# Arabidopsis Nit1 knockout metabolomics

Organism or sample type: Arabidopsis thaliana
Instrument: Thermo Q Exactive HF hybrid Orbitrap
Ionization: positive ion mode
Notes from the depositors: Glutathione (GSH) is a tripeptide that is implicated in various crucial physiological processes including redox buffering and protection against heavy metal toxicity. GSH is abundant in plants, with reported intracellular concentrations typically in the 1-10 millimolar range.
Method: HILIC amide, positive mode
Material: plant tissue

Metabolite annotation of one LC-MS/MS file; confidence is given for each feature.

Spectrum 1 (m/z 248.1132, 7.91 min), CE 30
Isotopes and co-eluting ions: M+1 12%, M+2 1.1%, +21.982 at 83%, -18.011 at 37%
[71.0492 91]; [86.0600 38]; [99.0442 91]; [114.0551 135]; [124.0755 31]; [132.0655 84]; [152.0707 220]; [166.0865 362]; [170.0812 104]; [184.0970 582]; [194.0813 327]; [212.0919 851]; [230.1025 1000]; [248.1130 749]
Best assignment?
C10H18NO6+; most likely C10H17NO6 as [M+H]+. No structure assigned. Confidence 0.96.
Assigned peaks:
  71.0492 C4H7O+ (loss of C6H11NO5)
  99.0442 C5H7O2+ (loss of C5H11NO4)
  114.0551 C5H8NO2+ (loss of C5H10O4)
  132.0655 C5H10NO3+ (loss of C5H8O3)
  152.0707 C8H10NO2+ (loss of C2H8O4)
  166.0865 C9H12NO2+ (loss of CH6O4)
  170.0812 C8H12NO3+ (loss of C2H6O3)
  184.0970 C9H14NO3+ (loss of CH2O2 + H2O)
  194.0813 C10H12NO3+ (loss of 3 H2O)
  212.0919 C10H14NO4+ (loss of 2 H2O)
  230.1025 C10H16NO5+ (loss of H2O)
  248.1130 precursor

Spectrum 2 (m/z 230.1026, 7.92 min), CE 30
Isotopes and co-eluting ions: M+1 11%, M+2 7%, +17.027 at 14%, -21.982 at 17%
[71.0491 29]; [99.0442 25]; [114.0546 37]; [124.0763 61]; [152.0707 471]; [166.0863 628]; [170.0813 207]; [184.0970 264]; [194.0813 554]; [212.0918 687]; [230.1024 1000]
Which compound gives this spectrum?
The ion is C10H16NO5+. Confidence 1.00.
Assigned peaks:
  71.0491 C4H7O+ (loss of C6H9NO4)
  114.0546 C5H8NO2+ (loss of C5H8O3)
  124.0763 C7H10NO+ (loss of C3H6O4)
  152.0707 C8H10NO2+ (loss of C2H6O3)
  166.0863 C9H12NO2+ (loss of CH2O2 + H2O)
  170.0813 C8H12NO3+ (loss of C2H4O2)
  184.0970 C9H14NO3+ (loss of CH2O2)
  194.0813 C10H12NO3+ (loss of 2 H2O)
  212.0918 C10H14NO4+ (loss of H2O)
  230.1024 precursor

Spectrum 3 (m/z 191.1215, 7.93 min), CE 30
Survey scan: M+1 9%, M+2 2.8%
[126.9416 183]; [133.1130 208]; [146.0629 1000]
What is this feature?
The ion is C8H19N2OS+. Confidence 0.90.
Ranked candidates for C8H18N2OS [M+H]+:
  prothiocarb, CCSC(=O)NCCCN(C)C 14%
  none of these 86%
Assigned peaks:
  146.0629 C6H12NOS+ (loss of C2H7N)

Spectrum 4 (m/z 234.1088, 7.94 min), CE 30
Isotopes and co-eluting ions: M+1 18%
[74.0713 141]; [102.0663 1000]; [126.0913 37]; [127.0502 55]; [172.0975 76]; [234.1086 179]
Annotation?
C8H16N3O5+; most likely C8H15N3O5 as [M+H]+. No structure assigned. Confidence 0.92.
Assigned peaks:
  102.0663 C3H8N3O+ (loss of C5H8O4)
  127.0502 C5H7N2O2+ (loss of C3H9NO3)
  234.1086 precursor

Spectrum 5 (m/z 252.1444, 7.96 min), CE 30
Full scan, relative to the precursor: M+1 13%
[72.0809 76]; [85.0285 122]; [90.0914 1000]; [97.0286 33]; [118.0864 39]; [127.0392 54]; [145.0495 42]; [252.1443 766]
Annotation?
The ion is C10H22NO6+. Confidence 1.00.
Assigned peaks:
  72.0809 C4H10N+ (loss of C6H12O6)
  85.0285 C4H5O2+ (loss of C6H17NO4)
  90.0914 C4H12NO+ (loss of C6H10O5)
  127.0392 C6H7O3+ (loss of C4H15NO3)
  252.1443 precursor

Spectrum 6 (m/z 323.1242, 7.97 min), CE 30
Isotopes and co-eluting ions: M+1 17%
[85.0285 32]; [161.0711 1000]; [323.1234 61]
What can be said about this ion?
The ion is C15H19N2O6+. Confidence 0.98.
Assigned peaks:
  161.0711 C9H9N2O+ (loss of C6H10O5)
  323.1234 precursor

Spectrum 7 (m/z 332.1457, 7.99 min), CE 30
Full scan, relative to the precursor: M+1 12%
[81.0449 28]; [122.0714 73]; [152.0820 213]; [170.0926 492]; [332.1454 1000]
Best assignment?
C13H22N3O7+; most likely C13H21N3O7 as [M+H]+. No structure assigned. Confidence 0.76.
Assigned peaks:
  81.0449 C4H5N2+
  122.0714 C6H8N3+
  152.0820 C7H10N3O+ (loss of C6H12O6)
  170.0926 C7H12N3O2+ (loss of C6H10O5)
  332.1454 precursor

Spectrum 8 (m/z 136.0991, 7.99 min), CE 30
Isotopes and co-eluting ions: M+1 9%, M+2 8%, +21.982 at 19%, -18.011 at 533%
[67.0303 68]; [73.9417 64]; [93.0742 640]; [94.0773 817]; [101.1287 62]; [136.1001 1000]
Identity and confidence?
Unassigned.

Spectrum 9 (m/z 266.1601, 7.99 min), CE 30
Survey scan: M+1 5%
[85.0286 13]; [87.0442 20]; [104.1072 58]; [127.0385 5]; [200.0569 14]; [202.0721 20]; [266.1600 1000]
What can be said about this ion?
C11H24NO6+; most likely C11H24NO6 as [M]+. No structure assigned. Likely class: Organooxygen compounds. Confidence 0.91.
Ranked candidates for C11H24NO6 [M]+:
  C[N+](C)(C)CCOC1OC(CO)C(O)C(O)C1O 43%
  C[N+](C)(C)CCOCC1OC(O)C(O)C(O)C1O 30%
  none of these 27%
Assigned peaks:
  85.0286 C4H5O2+ (loss of C7H19NO4)
  87.0442 C4H7O2+ (loss of C7H17NO4)
  104.1072 C5H14NO+ (loss of C6H10O5)
  127.0385 C6H7O3+ (loss of C5H17NO3)
  266.1600 precursor

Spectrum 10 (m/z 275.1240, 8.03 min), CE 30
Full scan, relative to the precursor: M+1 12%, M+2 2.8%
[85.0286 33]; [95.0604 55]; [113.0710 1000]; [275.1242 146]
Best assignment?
C11H19N2O6+; most likely C11H18N2O6 as [M+H]+. No structure assigned. Likely class: Organooxygen compounds. Confidence 0.97.
Ranked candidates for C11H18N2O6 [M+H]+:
  OCC1OC(OCCc2cnc[nH]2)C(O)C(O)C1O (in silico) 20%
  none of these 80%
Assigned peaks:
  95.0604 C5H7N2+ (loss of C6H12O6)
  113.0710 C5H9N2O+ (loss of C6H10O5)
  275.1242 precursor

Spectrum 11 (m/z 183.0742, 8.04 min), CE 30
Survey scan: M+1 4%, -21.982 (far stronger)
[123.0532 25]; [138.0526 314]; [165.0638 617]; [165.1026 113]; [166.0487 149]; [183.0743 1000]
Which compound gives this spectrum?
C6H12N2NaO3+; most likely C6H12N2O3 as [M+Na]+. No structure assigned. Likely class: Carboxylic acids and derivatives. Confidence 0.99.
Ranked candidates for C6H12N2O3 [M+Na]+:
  4-Acetamido-2-aminobutanoic acid, CC(=O)NCCC(N)C(=O)O 18%
  Homoglutamine, NC(=O)CCCC(N)C(=O)O 8%
  none of these 74%
Assigned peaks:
  123.0532 C4H8N2NaO+ (loss of C2H4O2)
  138.0526 C5H9NNaO2+ (loss of CH3NO)
  165.0638 C6H10N2NaO2+ (loss of H2O)
  183.0743 precursor

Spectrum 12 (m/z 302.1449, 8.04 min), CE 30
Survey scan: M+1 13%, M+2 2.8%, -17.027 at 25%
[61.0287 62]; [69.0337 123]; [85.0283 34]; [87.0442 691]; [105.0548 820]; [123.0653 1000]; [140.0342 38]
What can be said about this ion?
The ion is C10H24NO9+. Confidence 1.00.
Assigned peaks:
  61.0287 C2H5O2+
  69.0337 C4H5O+
  87.0442 C4H7O2+
  105.0548 C4H9O3+ (loss of C6H15NO6)
  123.0653 C4H11O4+ (loss of C6H13NO5)

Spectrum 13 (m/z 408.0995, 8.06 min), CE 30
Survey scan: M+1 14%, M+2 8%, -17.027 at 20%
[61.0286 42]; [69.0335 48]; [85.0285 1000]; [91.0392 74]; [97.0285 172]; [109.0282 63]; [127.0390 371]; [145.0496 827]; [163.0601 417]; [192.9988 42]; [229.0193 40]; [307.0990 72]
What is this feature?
C12H26NO10S2+; most likely C12H22O10S2 as [M+NH4]+. No structure assigned. Likely class: Organooxygen compounds. Confidence 0.98.
Ranked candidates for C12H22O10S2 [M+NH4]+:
  OCC1OC(SSC2OC(CO)C(O)C(O)C2O)C(O)C(O)C1O 34%
  OCC1OC(OC2C(CO)OC(SS)C(O)C2O)C(O)C(O)C1O (in silico) 4%
  OCC1OC(OC2C(SS)OC(CO)C(O)C2O)C(O)C(O)C1O (in silico) 3%
  none of these 59%
Assigned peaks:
  61.0286 C2H5O2+
  69.0335 C4H5O+
  85.0285 C4H5O2+
  91.0392 C3H7O3+
  97.0285 C5H5O2+
  109.0282 C6H5O2+
  127.0390 C6H7O3+
  145.0496 C6H9O4+

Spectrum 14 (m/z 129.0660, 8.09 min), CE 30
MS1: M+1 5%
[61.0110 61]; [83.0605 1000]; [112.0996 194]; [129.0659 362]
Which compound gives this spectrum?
C5H9N2O2+; most likely C5H8N2O2 as [M+H]+. No structure assigned. Likely class: Carboxylic acids and derivatives. Confidence 0.96.
Ranked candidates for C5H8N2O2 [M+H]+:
  3-methyl-4,5-dihydro-1H-pyrazole-5-carboxylic acid, CC1=NNC(C(=O)O)C1 10%
  2-Amino-4-cyanobutanoic acid, N#CCCC(N)C(=O)O 6%
  2-methyl-4,5-dihydro-1H-imidazole-5-carboxylic acid, CC1=NCC(C(=O)O)N1 5%
  1,4,5,6-tetrahydropyridazine-6-carboxylic acid, O=C(O)C1CCC=NN1 4%
  none of these 75%
Assigned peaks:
  83.0605 C4H7N2+ (loss of CH2O2)
  129.0659 precursor

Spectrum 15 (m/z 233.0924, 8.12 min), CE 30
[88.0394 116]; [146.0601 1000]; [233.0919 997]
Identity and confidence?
The ion is C12H13N2O3+. Confidence 0.98.
Ranked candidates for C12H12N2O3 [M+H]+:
  2-amino-3-(4-oxoquinolin-1-yl)propanoic acid, NC(Cn1ccc(=O)c2ccccc21)C(=O)O 18%
  2-amino-3-quinolin-2-yloxypropanoic acid, NC(COc1ccc2ccccc2n1)C(=O)O 3%
  none of these 79%
Assigned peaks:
  88.0394 C3H6NO2+ (loss of C9H7NO)
  146.0601 C9H8NO+ (loss of C3H5NO2)
  233.0919 precursor

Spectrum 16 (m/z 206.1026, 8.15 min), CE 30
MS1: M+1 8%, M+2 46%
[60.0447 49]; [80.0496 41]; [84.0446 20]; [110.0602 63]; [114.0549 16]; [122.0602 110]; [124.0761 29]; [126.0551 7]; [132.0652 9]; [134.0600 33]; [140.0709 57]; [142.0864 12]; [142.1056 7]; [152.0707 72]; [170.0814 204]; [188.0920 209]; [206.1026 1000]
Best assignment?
C8H16NO5+; most likely C8H15NO5 as [M+H]+. No structure assigned. Confidence 0.86.
Ranked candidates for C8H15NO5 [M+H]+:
  Casuarine, OCC1C(O)C(O)C2C(O)C(O)CN12 27%
  uniflorine A, OC1CN2CC(O)C(O)C2C(O)C1O 6%
  O=CC1C(O)C(O)C(O)CN1CCO 4%
  none of these 63%
Assigned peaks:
  60.0447 C2H6NO+ (loss of C6H10O4)
  80.0496 C5H6N+ (loss of C3H10O5)
  84.0446 C4H6NO+ (loss of C4H10O4)
  110.0602 C6H8NO+ (loss of C2H8O4)
  114.0549 C5H8NO2+ (loss of C3H8O3)
  122.0602 C7H8NO+ (loss of CH8O4)
  124.0761 C7H10NO+ (loss of CH6O4)
  132.0652 C5H10NO3+ (loss of C3H6O2)
  134.0600 C8H8NO+ (loss of H8O4)
  140.0709 C7H10NO2+ (loss of CH6O3)
  142.0864 C7H12NO2+ (loss of CH2O2 + H2O)
  152.0707 C8H10NO2+ (loss of 3 H2O)
  170.0814 C8H12NO3+ (loss of 2 H2O)
  188.0920 C8H14NO4+ (loss of H2O)
  206.1026 precursor

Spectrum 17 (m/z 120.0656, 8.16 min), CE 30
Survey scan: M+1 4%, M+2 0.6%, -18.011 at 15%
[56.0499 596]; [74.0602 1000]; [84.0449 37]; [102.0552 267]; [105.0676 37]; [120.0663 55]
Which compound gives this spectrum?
The ion is C4H10NO3+. Likely class: Carboxylic acids and derivatives. Confidence 1.00.
Assigned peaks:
  56.0499 C3H6N+ (loss of CH2O2 + H2O)
  74.0602 C3H8NO+ (loss of CH2O2)
  102.0552 C4H8NO2+ (loss of H2O)
  120.0663 precursor

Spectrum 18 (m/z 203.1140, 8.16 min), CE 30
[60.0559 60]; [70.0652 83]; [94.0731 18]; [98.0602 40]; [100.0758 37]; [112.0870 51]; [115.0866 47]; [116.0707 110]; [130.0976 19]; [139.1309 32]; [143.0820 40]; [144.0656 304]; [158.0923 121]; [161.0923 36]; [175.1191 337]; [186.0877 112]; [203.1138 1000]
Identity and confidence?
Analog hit: C4:0 N-Acyl Arginine | CCCC(=O)NC(CCCN=C(N)N)C(=O)O | [M+H]+ | delta -42.0470 | -C3H6. Ion C7H15N4O3+, neutral C7H14N4O3. The formula is firmer than the structure.
Assigned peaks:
  70.0652 C4H8N+ (loss of C3H7N3O3)
  98.0602 C5H8NO+ (loss of C2H7N3O2)
  100.0758 C5H10NO+ (loss of C2H5N3O2)
  112.0870 C5H10N3+ (loss of C2H5NO3)
  115.0866 C5H11N2O+ (loss of C2H4N2O2)
  116.0707 C5H10NO2+ (loss of C2H5N3O)
  130.0976 C5H12N3O+ (loss of C2H3NO2)
  143.0820 C6H11N2O2+ (loss of CH4N2O)
  144.0656 C6H10NO3+ (loss of CH5N3)
  158.0923 C6H12N3O2+ (loss of CH3NO)
  161.0923 C6H13N2O3+ (loss of CH2N2)
  175.1191 C6H15N4O2+ (loss of CO)
  186.0877 C7H12N3O3+ (loss of NH3)
  203.1138 precursor
